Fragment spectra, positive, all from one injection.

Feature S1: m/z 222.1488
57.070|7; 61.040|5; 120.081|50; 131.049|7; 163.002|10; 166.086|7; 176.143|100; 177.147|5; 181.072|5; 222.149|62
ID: The ion is C13H20NO2+. Likely class: Carboxylic acids and derivatives. (p = 1.00). RT 133 s.
Peak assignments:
- 57.070 C4H9+
- 120.081 C8H10N+
- 166.086 C9H12NO2+
- 176.143 C12H18N+
- 222.149 C13H20NO2+ (precursor)

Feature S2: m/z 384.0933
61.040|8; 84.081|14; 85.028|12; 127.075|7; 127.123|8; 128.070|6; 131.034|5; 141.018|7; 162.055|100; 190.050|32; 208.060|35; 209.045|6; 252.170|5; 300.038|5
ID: C16H18NO10+; most likely C16H17NO10 as [M+H]+. No structure assigned. (p = 0.95). RT 70 s.
Peak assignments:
- 84.081 C5H10N+
- 85.028 C4H5O2+
- 127.075 C7H11O2+
- 128.070 C6H10NO2+
- 131.034 C5H7O4+
- 141.018 C6H5O4+
- 162.055 C9H8NO2+
- 190.050 C10H8NO3+
- 208.060 C10H10NO4+
- 209.045 C10H9O5+

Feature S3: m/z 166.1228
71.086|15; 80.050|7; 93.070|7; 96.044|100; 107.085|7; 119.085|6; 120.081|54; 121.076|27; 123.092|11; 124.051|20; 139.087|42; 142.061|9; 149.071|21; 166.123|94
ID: The ion is C10H16NO+. (p = 0.93). RT 81 s.
Peak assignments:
- 71.086 C5H11+
- 80.050 C5H6N+
- 93.070 C7H9+
- 96.044 C5H6NO+
- 107.085 C8H11+
- 119.085 C9H11+
- 120.081 C8H10N+
- 166.123 C10H16NO+ (precursor)

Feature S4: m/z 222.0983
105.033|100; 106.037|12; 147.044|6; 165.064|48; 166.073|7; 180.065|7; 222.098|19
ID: The ion is C9H12N5O2+. Likely class: Pteridines and derivatives. (p = 0.93). RT 81 s.
Peak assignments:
- 165.064 C6H7N5O+•
- 166.073 C6H8N5O+
- 222.098 C9H12N5O2+ (precursor)

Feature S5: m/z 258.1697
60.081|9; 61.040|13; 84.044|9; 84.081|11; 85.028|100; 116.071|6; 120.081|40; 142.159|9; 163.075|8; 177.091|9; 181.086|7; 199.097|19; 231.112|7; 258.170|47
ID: The ion is C13H24NO4+. Likely class: Fatty Acyls. (p = 0.99). RT 120 s.
Peak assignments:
- 60.081 C3H10N+
- 84.044 C4H6NO+
- 84.081 C5H10N+
- 85.028 C4H5O2+
- 116.071 C5H10NO2+
- 120.081 C8H10N+
- 142.159 C9H20N+
- 163.075 C10H11O2+
- 177.091 C11H13O2+
- 181.086 C10H13O3+
- 199.097 C10H15O4+
- 258.170 C13H24NO4+ (precursor)

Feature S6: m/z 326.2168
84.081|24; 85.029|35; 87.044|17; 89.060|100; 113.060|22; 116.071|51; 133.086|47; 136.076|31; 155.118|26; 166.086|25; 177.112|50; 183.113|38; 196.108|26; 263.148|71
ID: The ion is C14H32NO7+. This ion alone may not settle the call. (p = 0.94). RT 133 s.
Peak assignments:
- 84.081 C5H10N+
- 85.029 C4H5O2+
- 87.044 C4H7O2+
- 89.060 C4H9O2+
- 113.060 C6H9O2+
- 116.071 C5H10NO2+
- 133.086 C6H13O3+
- 136.076 C8H10NO+
- 166.086 C9H12NO2+
- 177.112 C8H17O4+
- 263.148 C12H23O6+

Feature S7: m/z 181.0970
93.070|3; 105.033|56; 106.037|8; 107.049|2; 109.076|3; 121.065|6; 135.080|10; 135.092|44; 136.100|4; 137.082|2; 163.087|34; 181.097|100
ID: The ion is C9H13N2O2+. (p = 0.99). RT 122 s.
Peak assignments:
- 93.070 C7H9+
- 105.033 C7H5O+
- 107.049 C7H7O+
- 109.076 C6H9N2+
- 121.065 C8H9O+
- 135.092 C8H11N2+
- 163.087 C9H11N2O+
- 181.097 C9H13N2O2+ (precursor)

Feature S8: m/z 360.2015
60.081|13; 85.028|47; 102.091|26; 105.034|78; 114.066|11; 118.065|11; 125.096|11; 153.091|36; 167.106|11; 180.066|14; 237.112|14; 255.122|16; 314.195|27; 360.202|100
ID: C17H30NO7+; most likely C17H29NO7 as [M+H]+. No structure assigned. (p = 0.77). RT 76 s.
Peak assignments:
- 60.081 C3H10N+
- 85.028 C4H5O2+
- 102.091 C5H12NO+
- 105.034 C7H5O+
- 118.065 C8H8N+
- 125.096 C8H13O+
- 153.091 C9H13O2+
- 167.106 C10H15O2+
- 180.066 C9H10NO3+
- 255.122 C13H19O5+
- 314.195 C16H28NO5+
- 360.202 C17H30NO7+ (precursor)

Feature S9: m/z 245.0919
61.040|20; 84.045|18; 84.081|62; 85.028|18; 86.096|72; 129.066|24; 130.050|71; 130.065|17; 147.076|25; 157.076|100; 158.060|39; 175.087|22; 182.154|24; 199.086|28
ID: The ion is C13H13N2O3+. (p = 0.93). RT 124 s.
Peak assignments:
- 84.045 C4H6NO+
- 85.028 C4H5O2+
- 129.066 C5H9N2O2+
- 130.050 C5H8NO3+
- 130.065 C9H8N+
- 157.076 C10H9N2+
- 158.060 C10H8NO+
- 175.087 C10H11N2O+
- 199.086 C12H11N2O+

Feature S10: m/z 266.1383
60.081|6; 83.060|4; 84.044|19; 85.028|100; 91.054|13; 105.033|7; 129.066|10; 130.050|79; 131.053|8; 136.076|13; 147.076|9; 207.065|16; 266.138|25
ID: The ion is C14H20NO4+. (p = 1.00). RT 120 s.
Peak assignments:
- 60.081 C3H10N+
- 84.044 C4H6NO+
- 85.028 C4H5O2+
- 91.054 C7H7+
- 105.033 C7H5O+
- 130.050 C5H8NO3+
- 136.076 C8H10NO+
- 207.065 C11H11O4+
- 266.138 C14H20NO4+ (precursor)

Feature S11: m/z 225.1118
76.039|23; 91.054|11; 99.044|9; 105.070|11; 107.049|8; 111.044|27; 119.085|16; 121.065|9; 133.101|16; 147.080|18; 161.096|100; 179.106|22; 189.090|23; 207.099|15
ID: The ion is C12H17O4+. (p = 1.00). RT 129 s.
Peak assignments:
- 91.054 C7H7+
- 99.044 C5H7O2+
- 105.070 C8H9+
- 107.049 C7H7O+
- 111.044 C6H7O2+
- 119.085 C9H11+
- 121.065 C8H9O+
- 133.101 C10H13+
- 147.080 C10H11O+
- 161.096 C11H13O+
- 179.106 C11H15O2+
- 189.090 C12H13O2+

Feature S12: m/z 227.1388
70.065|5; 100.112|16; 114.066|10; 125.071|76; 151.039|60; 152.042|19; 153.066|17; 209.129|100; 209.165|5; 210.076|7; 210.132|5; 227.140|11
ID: C11H19N2O3+; most likely C11H18N2O3 as [M+H]+. No structure assigned. (p = 0.92). RT 70 s.
Structure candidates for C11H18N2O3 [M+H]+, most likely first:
- cyclo(2-Hydroxy-Pro-Leu), CC(C)CC1NC(=O)C2(O)CCCN2C1=O: 7%
- Cyclo-(L-Pro-4-OH-Leu), CC(C)(O)CC1NC(=O)C2CCCN2C1=O: 6%
- not listed: 87%
Peak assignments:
- 70.065 C4H8N+
- 100.112 C6H14N+
- 125.071 C6H9N2O+
- 153.066 C7H9N2O2+
- 209.129 C11H17N2O2+
- 227.140 C11H19N2O3+ (precursor)

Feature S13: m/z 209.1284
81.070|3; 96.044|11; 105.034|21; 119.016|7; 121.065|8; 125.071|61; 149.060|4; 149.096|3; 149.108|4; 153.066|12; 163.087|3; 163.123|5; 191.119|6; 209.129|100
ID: Tentative composition C11H17N2O2+. (p = 0.86). RT 68 s.
Peak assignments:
- 81.070 C6H9+
- 96.044 C5H6NO+
- 105.034 C7H5O+
- 121.065 C8H9O+
- 125.071 C6H9N2O+
- 149.060 C9H9O2+
- 149.096 C10H13O+
- 149.108 C9H13N2+
- 153.066 C7H9N2O2+
- 163.087 C9H11N2O+
- 163.123 C10H15N2+
- 191.119 C11H15N2O+
- 209.129 C11H17N2O2+ (precursor)

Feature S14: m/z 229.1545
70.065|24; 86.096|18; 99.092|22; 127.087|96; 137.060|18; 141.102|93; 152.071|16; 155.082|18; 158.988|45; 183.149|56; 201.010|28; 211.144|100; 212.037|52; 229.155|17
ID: C11H21N2O3+; most likely C11H20N2O3 as [M+H]+. No structure assigned. Likely class: Carboxylic acids and derivatives. (p = 0.95). RT 108 s.
Peak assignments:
- 70.065 C4H8N+
- 86.096 C5H12N+
- 99.092 C5H11N2+
- 127.087 C6H11N2O+
- 137.060 C8H9O2+
- 141.102 C7H13N2O+
- 152.071 C8H10NO2+
- 155.082 C7H11N2O2+
- 183.149 C10H19N2O+
- 211.144 C11H19N2O2+
- 229.155 C11H21N2O3+ (precursor)

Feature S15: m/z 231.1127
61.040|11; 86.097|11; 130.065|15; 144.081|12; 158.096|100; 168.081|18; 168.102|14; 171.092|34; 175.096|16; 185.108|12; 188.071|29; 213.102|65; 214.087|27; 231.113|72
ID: C13H15N2O2+; most likely C13H14N2O2 as [M+H]+. No structure assigned. (p = 0.85). RT 111 s.
Peak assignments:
- 130.065 C9H8N+
- 144.081 C10H10N+
- 158.096 C11H12N+
- 168.081 C12H10N+
- 171.092 C11H11N2+
- 185.108 C12H13N2+
- 188.071 C11H10NO2+
- 213.102 C13H13N2O+
- 214.087 C13H12NO2+
- 231.113 C13H15N2O2+ (precursor)

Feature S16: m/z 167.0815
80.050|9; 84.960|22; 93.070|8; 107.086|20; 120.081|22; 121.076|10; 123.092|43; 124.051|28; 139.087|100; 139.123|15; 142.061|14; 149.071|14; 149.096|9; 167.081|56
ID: C8H11N2O2+; most likely C8H10N2O2 as [M+H]+. No structure assigned. (p = 0.95). RT 69 s.
Peak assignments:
- 80.050 C5H6N+
- 93.070 C7H9+
- 121.076 C7H9N2+
- 123.092 C7H11N2+
- 139.087 C7H11N2O+
- 149.071 C8H9N2O+
- 167.081 C8H11N2O2+ (precursor)

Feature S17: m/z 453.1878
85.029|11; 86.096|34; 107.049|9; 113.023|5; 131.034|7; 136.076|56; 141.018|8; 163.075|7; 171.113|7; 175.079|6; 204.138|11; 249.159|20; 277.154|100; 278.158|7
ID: C21H29N2O9+; most likely C21H28N2O9 as [M+H]+. No structure assigned. Likely class: Organooxygen compounds. (p = 0.97). RT 116 s.
Structure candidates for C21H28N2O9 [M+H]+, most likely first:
- CC(C)CC1NC(=O)C(Cc2ccc(OC3OC(C(=O)O)C(O)C(O)C3O)cc2)NC1=O (in silico): 16%
- CCC(C)C1NC(=O)C(Cc2ccc(OC3OC(C(=O)O)C(O)C(O)C3O)cc2)NC1=O (in silico): 5%
- not listed: 79%
Peak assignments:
- 85.029 C4H5O2+
- 86.096 C5H12N+
- 107.049 C7H7O+
- 113.023 C5H5O3+
- 131.034 C5H7O4+
- 136.076 C8H10NO+
- 141.018 C6H5O4+
- 163.075 C10H11O2+
- 171.113 C8H15N2O2+
- 204.138 C13H18NO+
- 249.159 C14H21N2O2+
- 277.154 C15H21N2O3+

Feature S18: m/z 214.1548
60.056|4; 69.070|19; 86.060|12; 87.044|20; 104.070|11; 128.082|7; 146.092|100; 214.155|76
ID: C10H20N3O2+; most likely C10H19N3O2 as [M+H]+. No structure assigned. (p = 0.99). RT 125 s.
Structure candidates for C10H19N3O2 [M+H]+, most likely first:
- CC(C)=CCNC(N)=NCCCC(=O)O: 21%
- N-(3-carboxypropyl)-N-(3-methyl-2-butenyl) guanidine, CC(C)=CCN(CCCC(=O)O)C(=N)N: 10%
- CC(C)=CCOC(=O)CCCN=C(N)N (in silico): 6%
- not listed: 63%
Peak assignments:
- 69.070 C5H9+
- 86.060 C4H8NO+
- 87.044 C4H7O2+
- 104.070 C4H10NO2+
- 128.082 C5H10N3O+
- 146.092 C5H12N3O2+
- 214.155 C10H20N3O2+ (precursor)

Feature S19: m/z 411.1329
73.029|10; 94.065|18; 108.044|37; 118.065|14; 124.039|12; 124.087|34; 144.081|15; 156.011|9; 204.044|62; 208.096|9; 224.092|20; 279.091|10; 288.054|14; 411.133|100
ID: C17H23N4O6S+; most likely C17H22N4O6S as [M+H]+. No structure assigned. Likely class: Benzene and substituted derivatives. (p = 0.96). RT 88 s.
Structure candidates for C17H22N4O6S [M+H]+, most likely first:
- Cc1cc(C)nc(NS(=O)(=O)c2ccc(NC3OCC(O)C(O)C3O)cc2)n1 (in silico): 22%
- not listed: 78%
Peak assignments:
- 73.029 C3H5O2+
- 94.065 C6H8N+
- 108.044 C6H6NO+
- 118.065 C8H8N+
- 124.039 C6H6NO2+
- 124.087 C6H10N3+
- 144.081 C10H10N+
- 156.011 C6H6NO2S+
- 208.096 C11H14NO3+
- 224.092 C11H14NO4+
- 279.091 C12H15N4O2S+
- 288.054 C11H14NO6S+
- 411.133 C17H23N4O6S+ (precursor)

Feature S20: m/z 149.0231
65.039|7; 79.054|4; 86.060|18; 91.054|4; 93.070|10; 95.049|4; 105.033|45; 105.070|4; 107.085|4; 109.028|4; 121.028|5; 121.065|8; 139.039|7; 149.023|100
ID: The ion is C8H5O3+. (p = 0.98). RT 120 s.
Peak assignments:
- 65.039 C5H5+
- 105.033 C7H5O+
- 121.028 C7H5O2+
- 149.023 C8H5O3+ (precursor)

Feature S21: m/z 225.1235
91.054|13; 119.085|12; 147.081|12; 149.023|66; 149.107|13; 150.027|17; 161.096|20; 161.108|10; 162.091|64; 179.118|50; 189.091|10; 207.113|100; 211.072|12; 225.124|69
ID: C11H17N2O3+; most likely C11H16N2O3 as [M+H]+. No structure assigned. (p = 0.75). RT 122 s.
Peak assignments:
- 91.054 C7H7+
- 119.085 C9H11+
- 147.081 C10H11O+
- 149.107 C9H13N2+
- 161.108 C10H13N2+
- 162.091 C10H12NO+
- 179.118 C10H15N2O+
- 207.113 C11H15N2O2+
- 225.124 C11H17N2O3+ (precursor)

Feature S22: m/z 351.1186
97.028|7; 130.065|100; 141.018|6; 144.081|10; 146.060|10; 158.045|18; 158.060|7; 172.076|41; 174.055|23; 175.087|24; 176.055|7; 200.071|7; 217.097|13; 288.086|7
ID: C16H19N2O7+; most likely C16H18N2O7 as [M+H]+. No structure assigned. (p = 0.97). RT 134 s.
Peak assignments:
- 97.028 C5H5O2+
- 130.065 C9H8N+
- 141.018 C6H5O4+
- 144.081 C10H10N+
- 146.060 C9H8NO+
- 158.045 C6H8NO4+
- 158.060 C10H8NO+
- 172.076 C11H10NO+
- 174.055 C10H8NO2+
- 175.087 C10H11N2O+
- 176.055 C6H10NO5+
- 200.071 C12H10NO2+
- 217.097 C12H13N2O2+
- 288.086 C15H14NO5+

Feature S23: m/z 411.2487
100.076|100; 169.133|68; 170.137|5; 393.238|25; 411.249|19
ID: Tentative composition C21H35N2O6+. (p = 0.53). RT 123 s.
Peak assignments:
- 100.076 C5H10NO+
- 169.133 C9H17N2O+
- 393.238 C21H33N2O5+
- 411.249 C21H35N2O6+ (precursor)

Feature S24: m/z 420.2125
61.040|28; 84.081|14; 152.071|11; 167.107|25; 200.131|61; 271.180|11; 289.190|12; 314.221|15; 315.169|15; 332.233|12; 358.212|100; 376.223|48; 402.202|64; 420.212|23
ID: Tentative composition C21H30N3O6+. (p = 0.63). RT 136 s.
Peak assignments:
- 84.081 C5H10N+
- 152.071 C8H10NO2+
- 167.107 C10H15O2+
- 200.131 C13H16N2+•
- 271.180 C17H23N2O+
- 289.190 C17H25N2O2+
- 315.169 C18H23N2O3+
- 332.233 C19H30N3O2+
- 358.212 C20H28N3O3+
- 376.223 C20H30N3O4+
- 402.202 C21H28N3O5+
- 420.212 C21H30N3O6+ (precursor)

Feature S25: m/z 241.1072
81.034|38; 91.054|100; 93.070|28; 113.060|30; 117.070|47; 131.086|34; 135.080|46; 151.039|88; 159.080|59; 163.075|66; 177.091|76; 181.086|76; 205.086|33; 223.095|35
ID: Level 4: C12H17O5+. RT 124 s.
Peak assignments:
- 81.034 C5H5O+
- 91.054 C7H7+
- 93.070 C7H9+
- 113.060 C6H9O2+
- 117.070 C9H9+
- 131.086 C10H11+
- 135.080 C9H11O+
- 151.039 C8H7O3+
- 159.080 C11H11O+
- 163.075 C10H11O2+
- 177.091 C11H13O2+
- 181.086 C10H13O3+
- 205.086 C12H13O3+

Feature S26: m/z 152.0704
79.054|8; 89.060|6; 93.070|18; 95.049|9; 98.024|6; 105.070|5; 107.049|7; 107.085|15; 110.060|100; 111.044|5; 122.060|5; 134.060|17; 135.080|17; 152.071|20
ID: The ion is C8H10NO2+. (p = 1.00). RT 79 s.
Peak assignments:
- 79.054 C6H7+
- 93.070 C7H9+
- 95.049 C6H7O+
- 98.024 C4H4NO2+
- 107.049 C7H7O+
- 110.060 C6H8NO+
- 111.044 C6H7O2+
- 122.060 C7H8NO+
- 134.060 C8H8NO+
- 152.071 C8H10NO2+ (precursor)

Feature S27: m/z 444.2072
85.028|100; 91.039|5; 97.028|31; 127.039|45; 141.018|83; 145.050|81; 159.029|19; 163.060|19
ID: C17H34NO12+; most likely C17H30O12 as [M+NH4]+. No structure assigned. Likely class: Fatty Acyls. (p = 0.99). RT 104 s.
Peak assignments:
- 85.028 C4H5O2+
- 91.039 C3H7O3+
- 97.028 C5H5O2+
- 127.039 C6H7O3+
- 141.018 C6H5O4+
- 145.050 C6H9O4+
- 159.029 C6H7O5+
- 163.060 C6H11O5+

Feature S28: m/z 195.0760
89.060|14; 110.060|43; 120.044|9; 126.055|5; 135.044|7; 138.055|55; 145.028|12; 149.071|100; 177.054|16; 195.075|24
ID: C9H11N2O3+; most likely C9H10N2O3 as [M+H]+. No structure assigned. Likely class: Carboxylic acids and derivatives. (p = 0.98). RT 104 s.
Peak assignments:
- 110.060 C6H8NO+
- 120.044 C7H6NO+
- 126.055 C6H8NO2+
- 135.044 C8H7O2+
- 138.055 C7H8NO2+
- 149.071 C8H9N2O+
- 195.075 C9H11N2O3+ (precursor)

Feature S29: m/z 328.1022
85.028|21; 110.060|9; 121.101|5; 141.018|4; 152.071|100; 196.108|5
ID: Tentative: Acetaminophen glucuronide (C14H17NO8, [M+H]+), CC(=O)Nc1ccc(OC2OC(C(=O)O)C(O)C(O)C2O)cc1, or a close isomer. RT 134 s.
Peak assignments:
- 85.028 C4H5O2+
- 110.060 C6H8NO+
- 141.018 C6H5O4+
- 152.071 C8H10NO2+

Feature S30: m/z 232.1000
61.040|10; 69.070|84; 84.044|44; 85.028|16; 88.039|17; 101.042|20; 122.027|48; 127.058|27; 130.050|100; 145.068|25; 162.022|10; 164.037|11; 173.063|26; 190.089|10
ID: C10H18NO3S+; most likely C10H17NO3S as [M+H]+. No structure assigned. Likely class: Carboxylic acids and derivatives. (p = 0.76). RT 127 s.
Peak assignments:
- 69.070 C5H9+
- 84.044 C4H6NO+
- 85.028 C4H5O2+
- 88.039 C3H6NO2+
- 101.042 C5H9S+
- 122.027 C3H8NO2S+
- 127.058 C7H11S+
- 130.050 C5H8NO3+
- 145.068 C7H13OS+
- 162.022 C5H8NO3S+
- 164.037 C5H10NO3S+
- 173.063 C8H13O2S+
- 190.089 C8H16NO2S+

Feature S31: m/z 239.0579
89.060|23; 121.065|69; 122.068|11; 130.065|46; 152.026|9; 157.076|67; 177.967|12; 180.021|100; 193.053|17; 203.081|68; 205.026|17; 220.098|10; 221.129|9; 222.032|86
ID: C11H12ClN2O2+; most likely C11H11ClN2O2 as [M+H]+. No structure assigned. (p = 0.93). RT 115 s.
Peak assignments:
- 121.065 C8H9O+
- 130.065 C9H8N+
- 152.026 C8H7ClN+
- 157.076 C10H9N2+
- 180.021 C9H7ClNO+
- 193.053 C10H10ClN2+
- 203.081 C11H11N2O2+
- 222.032 C11H9ClNO2+

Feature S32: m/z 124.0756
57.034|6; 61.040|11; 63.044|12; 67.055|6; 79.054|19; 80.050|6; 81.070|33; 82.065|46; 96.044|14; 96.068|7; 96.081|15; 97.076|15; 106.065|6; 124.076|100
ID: The ion is C7H10NO+. (p = 0.98). RT 119 s.
Peak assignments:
- 57.034 C3H5O+
- 67.055 C5H7+
- 79.054 C6H7+
- 80.050 C5H6N+
- 81.070 C6H9+
- 82.065 C5H8N+
- 96.044 C5H6NO+
- 96.081 C6H10N+
- 106.065 C7H8N+
- 124.076 C7H10NO+ (precursor)

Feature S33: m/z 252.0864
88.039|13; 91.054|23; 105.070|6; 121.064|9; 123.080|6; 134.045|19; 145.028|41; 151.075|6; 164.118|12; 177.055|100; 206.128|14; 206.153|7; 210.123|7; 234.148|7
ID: C12H14NO5+; most likely C12H13NO5 as [M+H]+. No structure assigned. (p = 0.97). RT 114 s.
Structure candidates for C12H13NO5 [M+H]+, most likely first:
- N-feruloylglycine, COc1cc(C=CC(=O)NCC(=O)O)ccc1O: 27%
- COc1cc(C=CC(=O)O)ccc1OC(=O)CN (in silico): 3%
- not listed: 70%
Peak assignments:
- 88.039 C3H6NO2+
- 91.054 C7H7+
- 105.070 C8H9+
- 121.064 C8H9O+
- 123.080 C8H11O+
- 134.045 C4H8NO4+
- 145.028 C9H5O2+
- 151.075 C9H11O2+
- 177.055 C10H9O3+

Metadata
Species: Homo sapiens
MS platform: Q Exactive
Method: C18 RP-UHPLC, positive mode, Q Exactive
Material: urine
Data set: IIN - Seed Urine Data
Repository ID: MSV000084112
